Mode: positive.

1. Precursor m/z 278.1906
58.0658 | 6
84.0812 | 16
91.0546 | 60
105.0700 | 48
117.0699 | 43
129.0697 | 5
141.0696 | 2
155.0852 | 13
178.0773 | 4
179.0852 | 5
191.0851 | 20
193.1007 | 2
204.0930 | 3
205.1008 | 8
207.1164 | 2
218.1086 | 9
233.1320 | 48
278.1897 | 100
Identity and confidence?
The ion is C20H24N+. Confidence 1.00. Elutes at 3.6 min.
Peak assignments: 58.0658: C3H8N+ | 84.0812: C5H10N+ | 91.0546: C7H7+ | 105.0700: C8H9+ | 117.0699: C9H9+ | 129.0697: C10H9+ | 155.0852: C12H11+ | 179.0852: C14H11+ (C6H13N lost) | 191.0851: C15H11+ (C5H13N lost) | 205.1008: C16H13+ (C4H11N lost) | 218.1086: C17H14+• | 278.1897: C20H24N+ (precursor)

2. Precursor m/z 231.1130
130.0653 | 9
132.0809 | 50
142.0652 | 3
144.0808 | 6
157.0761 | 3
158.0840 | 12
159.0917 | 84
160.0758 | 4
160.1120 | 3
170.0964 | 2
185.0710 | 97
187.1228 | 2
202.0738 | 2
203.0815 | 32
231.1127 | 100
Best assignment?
The ion is C13H15N2O2+. Confidence 0.99. Elutes at 3.2 min.
Peak assignments: 130.0653: C9H8N+ | 132.0809: C9H10N+ (C4H5NO2 lost) | 144.0808: C10H10N+ (C3H5NO2 lost) | 158.0840: C10H10N2+• | 159.0917: C10H11N2+ (C3H4O2 lost) | 160.0758: C10H10NO+ (C3H5NO lost) | 185.0710: C11H9N2O+ (C2H6O lost) | 203.0815: C11H11N2O2+ (C2H4 lost) | 231.1127: C13H15N2O2+ (precursor)

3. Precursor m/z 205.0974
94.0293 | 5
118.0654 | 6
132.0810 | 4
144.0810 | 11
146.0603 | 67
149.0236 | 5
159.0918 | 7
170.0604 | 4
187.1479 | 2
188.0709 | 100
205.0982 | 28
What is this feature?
[M+H]+ of Tryptophan (C11H12N2O2); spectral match. NC(Cc1c[nH]c2ccccc12)C(=O)O Alternative with the same formula: O=C(O)CNCc1c[nH]c2ccccc12. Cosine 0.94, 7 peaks. Elutes at 1.0 min.
Peak assignments: 118.0654: C8H8N+ (C3H5NO2 lost) | 132.0810: C9H10N+ (C2H3NO2 lost) | 144.0810: C10H10N+ (CH3NO2 lost) | 146.0603: C9H8NO+ (C2H5NO lost) | 159.0918: C10H11N2+ (CH2O2 lost) | 170.0604: C11H8NO+ (H2O + NH3 lost) | 188.0709: C11H10NO2+ (NH3 lost) | 205.0982: C11H13N2O2+ (precursor)

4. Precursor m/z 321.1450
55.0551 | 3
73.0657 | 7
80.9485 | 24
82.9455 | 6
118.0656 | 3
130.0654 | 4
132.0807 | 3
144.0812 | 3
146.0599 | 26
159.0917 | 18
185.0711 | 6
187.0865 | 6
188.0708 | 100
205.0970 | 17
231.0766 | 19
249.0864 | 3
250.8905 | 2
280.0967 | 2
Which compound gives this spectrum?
C16H21N2O5+; most likely C16H20N2O5 as [M+H]+. No structure assigned. Likely class: Carboxylic acids and derivatives. Confidence 0.95. Elutes at 2.8 min.
Peak assignments: 73.0657: C4H9O+ | 130.0654: C9H8N+ | 146.0599: C9H8NO+ | 159.0917: C10H11N2+ | 185.0711: C11H9N2O+ | 187.0865: C11H11N2O+ | 188.0708: C11H10NO2+ | 205.0970: C11H13N2O2+ | 231.0766: C12H11N2O3+ (C4H10O2 lost)

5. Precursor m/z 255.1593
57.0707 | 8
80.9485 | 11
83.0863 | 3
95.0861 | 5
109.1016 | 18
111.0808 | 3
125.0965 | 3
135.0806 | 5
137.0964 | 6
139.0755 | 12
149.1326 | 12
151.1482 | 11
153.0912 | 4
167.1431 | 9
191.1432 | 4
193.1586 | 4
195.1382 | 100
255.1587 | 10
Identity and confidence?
The ion is C14H23O4+. Confidence 0.99. Elutes at 3.9 min.
Peak assignments: 57.0707: C4H9+ | 95.0861: C7H11+ | 109.1016: C8H13+ | 135.0806: C9H11O+ | 137.0964: C9H13O+ | 139.0755: C8H11O2+ | 149.1326: C11H17+ | 151.1482: C11H19+ | 167.1431: C11H19O+ (C3H4O3 lost) | 191.1432: C13H19O+ (CH2O2 + H2O lost) | 193.1586: C13H21O+ (CH2O3 lost) | 195.1382: C12H19O2+ (C2H4O2 lost) | 255.1587: C14H23O4+ (precursor)

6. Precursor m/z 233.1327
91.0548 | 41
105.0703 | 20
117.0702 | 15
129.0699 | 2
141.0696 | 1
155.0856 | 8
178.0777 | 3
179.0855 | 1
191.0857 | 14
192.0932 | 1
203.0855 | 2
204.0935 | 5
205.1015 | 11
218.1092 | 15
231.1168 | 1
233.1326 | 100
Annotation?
The ion is C18H17+. Confidence 1.00. Elutes at 3.6 min.
Peak assignments: 91.0548: C7H7+ | 105.0703: C8H9+ | 117.0702: C9H9+ | 129.0699: C10H9+ | 155.0856: C12H11+ (C6H6 lost) | 191.0857: C15H11+ (C3H6 lost) | 203.0855: C16H11+ (C2H6 lost) | 204.0935: C16H12+• | 205.1015: C16H13+ (C2H4 lost) | 218.1092: C17H14+• | 233.1326: C18H17+ (precursor)

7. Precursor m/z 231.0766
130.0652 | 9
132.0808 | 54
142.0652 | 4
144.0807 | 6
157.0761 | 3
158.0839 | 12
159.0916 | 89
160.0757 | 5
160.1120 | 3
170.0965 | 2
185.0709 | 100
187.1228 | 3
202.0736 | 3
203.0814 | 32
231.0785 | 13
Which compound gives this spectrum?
The ion is C12H11N2O3+. Confidence 0.99. Elutes at 3.2 min.
Peak assignments: 130.0652: C9H8N+ | 132.0808: C9H10N+ (C3HNO3 lost) | 144.0807: C10H10N+ (C2HNO3 lost) | 158.0839: C10H10N2+• | 159.0916: C10H11N2+ (C2O3 lost) | 160.0757: C10H10NO+ (C2HNO2 lost) | 185.0709: C11H9N2O+ (CH2O2 lost) | 203.0814: C11H11N2O2+ (CO lost) | 231.0785: C12H11N2O3+ (precursor)

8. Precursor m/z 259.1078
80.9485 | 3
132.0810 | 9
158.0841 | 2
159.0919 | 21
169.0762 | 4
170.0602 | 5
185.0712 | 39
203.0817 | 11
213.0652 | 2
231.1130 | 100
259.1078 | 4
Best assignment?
The ion is C14H15N2O3+. Confidence 0.94. Elutes at 3.2 min.
Peak assignments: 132.0810: C9H10N+ | 159.0919: C10H11N2+ | 170.0602: C11H8NO+ (C3H7NO2 lost) | 185.0712: C11H9N2O+ (C3H6O2 lost) | 203.0817: C11H11N2O2+ (C3H4O lost) | 231.1130: C13H15N2O2+ (CO lost) | 259.1078: C14H15N2O3+ (precursor)

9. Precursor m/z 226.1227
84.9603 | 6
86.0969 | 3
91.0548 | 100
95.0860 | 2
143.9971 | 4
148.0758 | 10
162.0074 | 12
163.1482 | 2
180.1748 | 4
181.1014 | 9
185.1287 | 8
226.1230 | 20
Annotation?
C15H16NO+; most likely C15H15NO as [M+H]+. No structure assigned. Confidence 0.93. Elutes at 4.2 min.
Peak assignments: 91.0548: C7H7+ | 148.0758: C9H10NO+ (C6H6 lost) | 181.1014: C14H13+ (CH3NO lost) | 226.1230: C15H16NO+ (precursor)

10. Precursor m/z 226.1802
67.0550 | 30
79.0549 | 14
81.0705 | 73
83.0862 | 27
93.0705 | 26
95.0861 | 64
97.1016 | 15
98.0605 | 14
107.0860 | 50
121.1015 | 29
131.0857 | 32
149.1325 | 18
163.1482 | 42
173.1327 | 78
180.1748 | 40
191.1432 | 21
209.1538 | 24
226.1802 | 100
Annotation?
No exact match. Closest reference: Brassylic acid, O=C(O)CCCCCCCCCCCC(=O)O ([M+H-H2O]+ 227.1642), shifted by -0.9840 (+HN -O). 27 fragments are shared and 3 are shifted. That gives C13H24NO2+. Probably O replaced by NH (such as acid to amide); the site is not known. The scaffold is a hypothesis. Elutes at 5.7 min.
Peak assignments: 79.0549: C6H7+ | 81.0705: C6H9+ | 83.0862: C6H11+ | 93.0705: C7H9+ | 95.0861: C7H11+ | 97.1016: C7H13+ | 107.0860: C8H11+ | 121.1015: C9H13+ | 131.0857: C10H11+ (C3H13NO2 lost) | 149.1325: C11H17+ (C2H7NO2 lost) | 163.1482: C12H19+ (CH5NO2 lost) | 173.1327: C13H17+ (2 H2O + NH3 lost) | 180.1748: C12H22N+ (CH2O2 lost) | 191.1432: C13H19O+ (H2O + NH3 lost) | 209.1538: C13H21O2+ (NH3 lost) | 226.1802: C13H24NO2+ (precursor)

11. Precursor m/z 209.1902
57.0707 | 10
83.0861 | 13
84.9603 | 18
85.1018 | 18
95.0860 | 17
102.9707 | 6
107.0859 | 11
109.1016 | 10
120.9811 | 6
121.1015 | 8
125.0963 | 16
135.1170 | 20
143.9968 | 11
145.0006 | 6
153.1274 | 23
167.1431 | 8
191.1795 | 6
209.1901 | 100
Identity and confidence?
Precursor ion composition C14H25O+; no structure assigned. Elutes at 4.4 min.
Peak assignments: 57.0707: C4H9+ | 83.0861: C6H11+ | 85.1018: C6H13+ | 95.0860: C7H11+ | 107.0859: C8H11+ | 109.1016: C8H13+ | 121.1015: C9H13+ (C5H12O lost) | 125.0963: C8H13O+ (C6H12 lost) | 135.1170: C10H15+ (C4H10O lost) | 153.1274: C10H17O+ (C4H8 lost) | 167.1431: C11H19O+ (C3H6 lost) | 191.1795: C14H23+ (H2O lost) | 209.1901: C14H25O+ (precursor)

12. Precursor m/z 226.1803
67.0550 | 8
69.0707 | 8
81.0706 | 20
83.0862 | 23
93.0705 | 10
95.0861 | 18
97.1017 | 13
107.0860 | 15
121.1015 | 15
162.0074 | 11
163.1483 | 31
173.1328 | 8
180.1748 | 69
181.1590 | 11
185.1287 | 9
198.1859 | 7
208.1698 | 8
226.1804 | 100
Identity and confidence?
The ion is C13H24NO2+. Confidence 1.00. Elutes at 3.7 min.
Candidates, with the chance of each: 13-amino-13-oxotridecanoic acid, NC(=O)CCCCCCCCCCCC(=O)O as [M+H-H2O]+ (in silico) (9%) | azacyclotetradecane-2,14-dione, O=C1CCCCCCCCCCCC(=O)N1 as [M+H]+ (3%) | 12-(methylamino)-12-oxododecanoic acid, CNC(=O)CCCCCCCCCCC(=O)O as [M+H-H2O]+ (3%) | something else (85%)
Peak assignments: 67.0550: C5H7+ | 69.0707: C5H9+ | 81.0706: C6H9+ | 83.0862: C6H11+ | 93.0705: C7H9+ | 95.0861: C7H11+ | 97.1017: C7H13+ | 107.0860: C8H11+ | 121.1015: C9H13+ | 163.1483: C12H19+ (CH5NO2 lost) | 173.1328: C13H17+ (2 H2O + NH3 lost) | 180.1748: C12H22N+ (CH2O2 lost) | 181.1590: C12H21O+ (CH3NO lost) | 198.1859: C12H24NO+ (CO lost) | 208.1698: C13H22NO+ (H2O lost) | 226.1804: C13H24NO2+ (precursor)

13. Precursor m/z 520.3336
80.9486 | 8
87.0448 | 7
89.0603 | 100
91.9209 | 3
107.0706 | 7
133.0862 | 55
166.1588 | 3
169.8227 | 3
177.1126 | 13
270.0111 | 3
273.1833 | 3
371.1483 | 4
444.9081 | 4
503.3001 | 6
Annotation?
C22H46O12, [M+NH4]+: undecaethylene glycol or an isomer (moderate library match). OCCOCCOCCOCCOCCOCCOCCOCCOCCOCCOCCO. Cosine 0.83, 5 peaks. Elutes at 2.3 min.
Peak assignments: 87.0448: C4H7O2+ | 89.0603: C4H9O2+ | 133.0862: C6H13O3+ | 177.1126: C8H17O4+

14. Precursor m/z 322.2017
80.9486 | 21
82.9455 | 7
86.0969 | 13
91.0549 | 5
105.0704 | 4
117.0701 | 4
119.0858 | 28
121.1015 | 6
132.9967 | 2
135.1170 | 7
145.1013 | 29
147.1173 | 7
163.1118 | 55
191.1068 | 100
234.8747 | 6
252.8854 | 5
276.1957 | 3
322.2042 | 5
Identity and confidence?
CFA-L-isoleucine, C18H27NO4, [M+H]+, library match (level 2). SMILES CCC1C=C(C(=O)NC(C(=O)O)C(C)CC)C2CCC(=O)C2C1 Ambiguous: CCC1CC2C(=O)CCC2C(C(=O)N=C(C(=O)O)C(C)CC)C1 fits too. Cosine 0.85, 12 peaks. Elutes at 3.8 min.
Peak assignments: 86.0969: C5H12N+ | 91.0549: C7H7+ | 105.0704: C8H9+ | 117.0701: C9H9+ | 119.0858: C9H11+ | 121.1015: C9H13+ | 135.1170: C10H15+ | 145.1013: C11H13+ | 147.1173: C11H15+ | 163.1118: C11H15O+ | 191.1068: C12H15O2+ | 276.1957: C17H26NO2+ (CH2O2 lost) | 322.2042: C18H28NO4+ (precursor)

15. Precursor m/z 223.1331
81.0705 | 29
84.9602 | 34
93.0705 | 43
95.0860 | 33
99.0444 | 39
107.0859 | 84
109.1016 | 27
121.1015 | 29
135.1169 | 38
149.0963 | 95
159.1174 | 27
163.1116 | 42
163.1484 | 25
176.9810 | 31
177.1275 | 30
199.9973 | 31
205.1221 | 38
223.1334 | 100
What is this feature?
The ion is C13H19O3+. Confidence 0.99. Elutes at 1.1 min.
Peak assignments: 81.0705: C6H9+ | 93.0705: C7H9+ | 95.0860: C7H11+ | 99.0444: C5H7O2+ | 107.0859: C8H11+ | 109.1016: C8H13+ | 121.1015: C9H13+ | 135.1169: C10H15+ (C3H4O3 lost) | 149.0963: C10H13O+ (C3H6O2 lost) | 159.1174: C12H15+ (CH2O2 + H2O lost) | 163.1116: C11H15O+ (C2H4O2 lost) | 177.1275: C12H17O+ (CH2O2 lost) | 205.1221: C13H17O2+ (H2O lost) | 223.1334: C13H19O3+ (precursor)

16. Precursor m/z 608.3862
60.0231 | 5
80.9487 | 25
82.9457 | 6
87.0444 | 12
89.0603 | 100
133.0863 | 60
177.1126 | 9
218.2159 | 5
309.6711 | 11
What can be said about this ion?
[M+NH4]+ of C26H54O14: HO-PEG13-OH, OCCOCCOCCOCCOCCOCCOCCOCCOCCOCCOCCOCCOCCO. Likely class: Organooxygen compounds. Confidence 0.94. Elutes at 2.5 min.
Candidates for C26H54O14 [M+NH4]+, with the chance of each: HO-PEG13-OH, OCCOCCOCCOCCOCCOCCOCCOCCOCCOCCOCCOCCOCCO (94%) | something else (6%)
Peak assignments: 87.0444: C4H7O2+ | 89.0603: C4H9O2+ (*CCOCCO) | 133.0863: C6H13O3+ (*CCOCCOCCO) | 177.1126: C8H17O4+ (*CCOCCOCCOCCO)

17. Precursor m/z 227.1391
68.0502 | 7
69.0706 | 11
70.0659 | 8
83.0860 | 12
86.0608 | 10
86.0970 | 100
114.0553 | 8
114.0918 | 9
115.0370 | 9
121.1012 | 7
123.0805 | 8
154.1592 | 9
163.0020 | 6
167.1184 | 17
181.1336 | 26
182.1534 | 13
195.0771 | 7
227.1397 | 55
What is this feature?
C11H19N2O3+; most likely C11H18N2O3 as [M+H]+. No structure assigned. Likely class: Carboxylic acids and derivatives. Confidence 0.95. Elutes at 1.6 min.
Peak assignments: 68.0502: C4H6N+ | 69.0706: C5H9+ | 70.0659: C4H8N+ | 83.0860: C6H11+ | 86.0608: C4H8NO+ | 86.0970: C5H12N+ | 114.0553: C5H8NO2+ | 114.0918: C6H12NO+ | 121.1012: C9H13+ | 123.0805: C8H11O+ | 167.1184: C9H15N2O+ (C2H4O2 lost) | 181.1336: C10H17N2O+ (CH2O2 lost) | 227.1397: C11H19N2O3+ (precursor)

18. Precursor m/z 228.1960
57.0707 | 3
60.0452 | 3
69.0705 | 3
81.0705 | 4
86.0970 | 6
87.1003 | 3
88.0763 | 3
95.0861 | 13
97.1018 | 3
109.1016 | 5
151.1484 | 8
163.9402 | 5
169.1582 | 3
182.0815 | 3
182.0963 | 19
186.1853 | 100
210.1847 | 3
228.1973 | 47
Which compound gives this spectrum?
C13H26NO2+; most likely C13H25NO2 as [M+H]+. No structure assigned. Confidence 0.95. Elutes at 0.6 min.
Candidates for C13H25NO2 [M+H]+, with the chance of each: CCCC(O)CC1CCCC(CC(C)=O)N1 (19%) | 4-Nonanoylmorpholine, CCCCCCCCC(=O)N1CCOCC1 (11%) | N-(11-oxoundecyl)acetamide, CC(=O)NCCCCCCCCCCC=O (7%) | N-(10-oxoundecyl)acetamide, CC(=O)CCCCCCCCCNC(C)=O (7%) | N-(9-methyl-8-oxodecyl)acetamide, CC(=O)NCCCCCCCC(=O)C(C)C (3%) | something else (53%)
Peak assignments: 86.0970: C5H12N+ | 95.0861: C7H11+ | 109.1016: C8H13+ | 151.1484: C11H19+ (C2H7NO2 lost) | 186.1853: C11H24NO+ (C2H2O lost) | 228.1973: C13H26NO2+ (precursor)

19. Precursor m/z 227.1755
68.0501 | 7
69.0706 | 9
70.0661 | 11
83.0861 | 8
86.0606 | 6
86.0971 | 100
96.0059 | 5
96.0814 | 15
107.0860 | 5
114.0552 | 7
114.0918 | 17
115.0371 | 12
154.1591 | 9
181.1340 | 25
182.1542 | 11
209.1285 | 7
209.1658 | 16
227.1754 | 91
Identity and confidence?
The ion is C12H23N2O2+. Confidence 0.92. Elutes at 0.9 min.
Peak assignments: 68.0501: C4H6N+ | 69.0706: C5H9+ | 70.0661: C4H8N+ | 83.0861: C6H11+ | 86.0606: C4H8NO+ | 86.0971: C5H12N+ | 96.0814: C6H10N+ | 107.0860: C8H11+ | 114.0552: C5H8NO2+ | 114.0918: C6H12NO+ | 154.1591: C10H20N+ (C2H3NO2 lost) | 181.1340: C10H17N2O+ (C2H6O lost) | 182.1542: C11H20NO+ (CH3NO lost) | 209.1658: C12H21N2O+ (H2O lost) | 227.1754: C12H23N2O2+ (precursor)

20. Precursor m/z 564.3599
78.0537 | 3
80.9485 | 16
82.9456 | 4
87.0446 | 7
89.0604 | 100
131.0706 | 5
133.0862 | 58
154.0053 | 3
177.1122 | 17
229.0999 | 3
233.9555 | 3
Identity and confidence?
[M+NH4]+ of C24H50O13: dodecaethylene glycol, OCCOCCOCCOCCOCCOCCOCCOCCOCCOCCOCCOCCO. Confidence 0.95. Elutes at 2.4 min.
Candidates for C24H50O13 [M+NH4]+, with the chance of each: dodecaethylene glycol, OCCOCCOCCOCCOCCOCCOCCOCCOCCOCCOCCOCCO (95%) | something else (5%)
Peak assignments: 87.0446: C4H7O2+ | 89.0604: C4H9O2+ (*CCOCCO) | 131.0706: C6H11O3+ | 133.0862: C6H13O3+ (*CCOCCOCCO) | 177.1122: C8H17O4+ (*CCOCCOCCOCCO)

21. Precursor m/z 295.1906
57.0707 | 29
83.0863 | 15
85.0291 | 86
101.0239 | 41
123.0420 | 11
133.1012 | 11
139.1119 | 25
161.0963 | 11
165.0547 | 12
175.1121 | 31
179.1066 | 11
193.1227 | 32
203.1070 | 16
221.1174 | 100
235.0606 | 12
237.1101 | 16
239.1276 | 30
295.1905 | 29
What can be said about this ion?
C17H27O4+; most likely C17H26O4 as [M+H]+. No structure assigned. Confidence 0.87. Elutes at 4.6 min.
Peak assignments: 57.0707: C4H9+ | 83.0863: C6H11+ | 85.0291: C4H5O2+ | 101.0239: C4H5O3+ | 133.1012: C10H13+ | 139.1119: C9H15O+ | 161.0963: C11H13O+ | 165.0547: C9H9O3+ | 175.1121: C12H15O+ | 179.1066: C11H15O2+ | 193.1227: C12H17O2+ | 221.1174: C13H17O3+ (C4H10O lost) | 239.1276: C13H19O4+ (C4H8 lost) | 295.1905: C17H27O4+ (precursor)

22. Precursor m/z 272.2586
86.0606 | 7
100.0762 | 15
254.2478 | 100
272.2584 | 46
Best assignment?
C16H34NO2+; most likely C16H33NO2 as [M+H]+. No structure assigned. Confidence 0.81. Elutes at 4.3 min.
Candidates for C16H33NO2 [M+H]+, with the chance of each: CCCCCCCCCCCCN1CCOC(O)C1 (in silico) (11%) | something else (89%)
Peak assignments: 86.0606: C4H8NO+ | 100.0762: C5H10NO+ | 254.2478: C16H32NO+ (H2O lost) | 272.2584: C16H34NO2+ (precursor)

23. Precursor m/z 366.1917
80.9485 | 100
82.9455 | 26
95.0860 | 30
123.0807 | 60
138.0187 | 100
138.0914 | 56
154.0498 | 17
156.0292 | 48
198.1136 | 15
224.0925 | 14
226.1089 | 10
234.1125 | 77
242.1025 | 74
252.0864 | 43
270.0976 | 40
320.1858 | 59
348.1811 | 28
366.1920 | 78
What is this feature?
C19H28NO6+; most likely C19H27NO6 as [M+H]+. No structure assigned. Confidence 0.96. Elutes at 5.0 min.
Candidates for C19H27NO6 [M+H]+, with the chance of each: Harzianic acid, CCCC=CC=CC(O)=C1C(=O)C(CC(O)(C(=O)O)C(C)C)N(C)C1=O (45%) | something else (55%)
Peak assignments: 95.0860: C7H11+ | 123.0807: C8H11O+ | 138.0187: C6H4NO3+ | 138.0914: C8H12NO+ | 154.0498: C7H8NO3+ | 156.0292: C6H6NO4+ | 198.1136: C10H16NO3+ | 224.0925: C11H14NO4+ | 226.1089: C11H16NO4+ | 234.1125: C13H16NO3+ | 242.1025: C11H16NO5+ | 252.0864: C12H14NO5+ | 270.0976: C12H16NO6+ (C7H12 lost) | 320.1858: C18H26NO4+ (CH2O2 lost) | 348.1811: C19H26NO5+ (H2O lost) | 366.1920: C19H28NO6+ (precursor)

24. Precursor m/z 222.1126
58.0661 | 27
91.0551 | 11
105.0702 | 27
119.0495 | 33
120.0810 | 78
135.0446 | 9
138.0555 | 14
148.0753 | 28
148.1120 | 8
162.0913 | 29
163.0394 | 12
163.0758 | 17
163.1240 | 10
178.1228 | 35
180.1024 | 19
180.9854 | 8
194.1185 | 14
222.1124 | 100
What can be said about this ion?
The ion is C12H16NO3+. Confidence 0.99. Elutes at 1.1 min.
Peak assignments: 58.0661: C3H8N+ | 91.0551: C7H7+ | 105.0702: C8H9+ | 119.0495: C8H7O+ | 120.0810: C8H10N+ | 135.0446: C8H7O2+ (C4H9NO lost) | 138.0555: C7H8NO2+ (C5H8O lost) | 148.0753: C9H10NO+ (C3H6O2 lost) | 148.1120: C10H14N+ (C2H2O3 lost) | 162.0913: C10H12NO+ (C2H4O2 lost) | 163.0394: C9H7O3+ (C3H9N lost) | 163.0758: C10H11O2+ (C2H5NO lost) | 178.1228: C11H16NO+ (CO2 lost) | 180.1024: C10H14NO2+ (C2H2O lost) | 194.1185: C11H16NO2+ (CO lost) | 222.1124: C12H16NO3+ (precursor)

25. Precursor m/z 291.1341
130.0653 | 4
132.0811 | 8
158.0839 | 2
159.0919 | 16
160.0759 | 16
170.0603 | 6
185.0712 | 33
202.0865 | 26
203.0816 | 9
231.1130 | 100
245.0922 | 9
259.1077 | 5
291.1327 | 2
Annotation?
C15H19N2O4+; most likely C15H18N2O4 as [M+H]+. No structure assigned. Likely class: Carboxylic acids and derivatives. Confidence 0.98. Elutes at 3.8 min.
Candidates for C15H18N2O4 [M+H]+, with the chance of each: 3-hydroxybutyroyl tryptophan, CC(O)CC(=O)NC(Cc1c[nH]c2ccccc12)C(=O)O (in silico) (11%) | 2-(butanoylamino)-3-(5-hydroxy-1H-indol-3-yl)propanoic acid, CCCC(=O)NC(Cc1c[nH]c2ccc(O)cc12)C(=O)O (4%) | something else (85%)
Peak assignments: 130.0653: C9H8N+ | 132.0811: C9H10N+ | 159.0919: C10H11N2+ | 160.0759: C10H10NO+ | 170.0603: C11H8NO+ | 185.0712: C11H9N2O+ | 202.0865: C12H12NO2+ (C3H7NO2 lost) | 203.0816: C11H11N2O2+ (C4H8O2 lost) | 231.1130: C13H15N2O2+ (C2H4O2 lost) | 245.0922: C13H13N2O3+ (C2H6O lost) | 259.1077: C14H15N2O3+ (CH4O lost) | 291.1327: C15H19N2O4+ (precursor)

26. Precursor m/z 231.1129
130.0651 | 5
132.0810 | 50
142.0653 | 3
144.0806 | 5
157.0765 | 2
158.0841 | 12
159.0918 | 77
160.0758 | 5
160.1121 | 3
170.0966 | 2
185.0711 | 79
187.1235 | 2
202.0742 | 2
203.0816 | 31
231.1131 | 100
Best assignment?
The ion is C13H15N2O2+. Confidence 0.99. Elutes at 3.8 min.
Peak assignments: 130.0651: C9H8N+ | 132.0810: C9H10N+ (C4H5NO2 lost) | 144.0806: C10H10N+ (C3H5NO2 lost) | 158.0841: C10H10N2+• | 159.0918: C10H11N2+ (C3H4O2 lost) | 160.0758: C10H10NO+ (C3H5NO lost) | 160.1121: C11H14N+ (C2HNO2 lost) | 185.0711: C11H9N2O+ (C2H6O lost) | 203.0816: C11H11N2O2+ (C2H4 lost) | 231.1131: C13H15N2O2+ (precursor)

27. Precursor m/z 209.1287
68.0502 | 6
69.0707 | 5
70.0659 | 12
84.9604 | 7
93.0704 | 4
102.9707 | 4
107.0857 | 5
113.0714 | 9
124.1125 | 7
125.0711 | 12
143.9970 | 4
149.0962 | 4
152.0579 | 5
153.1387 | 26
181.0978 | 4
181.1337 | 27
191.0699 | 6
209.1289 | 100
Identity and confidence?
The ion is C11H17N2O2+. Confidence 0.91. Elutes at 1.5 min.
Peak assignments: 68.0502: C4H6N+ | 69.0707: C5H9+ | 70.0659: C4H8N+ | 93.0704: C7H9+ | 107.0857: C8H11+ | 113.0714: C5H9N2O+ (C6H8O lost) | 124.1125: C8H14N+ (C3H3NO2 lost) | 125.0711: C6H9N2O+ (C5H8O lost) | 149.0962: C10H13O+ (CH4N2O lost) | 152.0579: C7H8N2O2+• | 153.1387: C9H17N2+ (C2O2 lost) | 181.0978: C9H13N2O2+ (C2H4 lost) | 181.1337: C10H17N2O+ (CO lost) | 209.1289: C11H17N2O2+ (precursor)

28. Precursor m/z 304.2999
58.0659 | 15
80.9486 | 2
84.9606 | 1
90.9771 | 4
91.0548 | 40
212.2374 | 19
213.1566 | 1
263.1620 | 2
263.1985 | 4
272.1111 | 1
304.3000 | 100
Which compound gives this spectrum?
Benzododecinium, CCCCCCCCCCCC[N+](C)(C)Cc1ccccc1 or a close isomer (C21H38N, [M]+). Confidence 0.95. Elutes at 5.0 min.
Candidates for C21H38N [M]+, with the chance of each: Benzododecinium, CCCCCCCCCCCC[N+](C)(C)Cc1ccccc1 (95%) | something else (5%)
Peak assignments: 58.0659: C3H8N+ | 91.0548: C7H7+ | 212.2374: C14H30N+ (C7H8 lost) | 304.3000: C21H38N+ (precursor)

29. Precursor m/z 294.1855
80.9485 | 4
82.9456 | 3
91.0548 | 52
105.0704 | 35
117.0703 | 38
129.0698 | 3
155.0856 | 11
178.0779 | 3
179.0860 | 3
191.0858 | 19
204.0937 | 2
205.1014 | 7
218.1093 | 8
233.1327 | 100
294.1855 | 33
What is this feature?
The ion is C20H24NO+. Confidence 1.00. Elutes at 3.8 min.
Peak assignments: 91.0548: C7H7+ | 105.0704: C8H9+ | 117.0703: C9H9+ | 155.0856: C12H11+ | 191.0858: C15H11+ | 205.1014: C16H13+ (C4H11NO lost) | 233.1327: C18H17+ (C2H7NO lost) | 294.1855: C20H24NO+ (precursor)

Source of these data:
MS platform: Q Exactive
Sample metadata: run type: standard; material: tryptophan-conjugated bile acid standard
Study: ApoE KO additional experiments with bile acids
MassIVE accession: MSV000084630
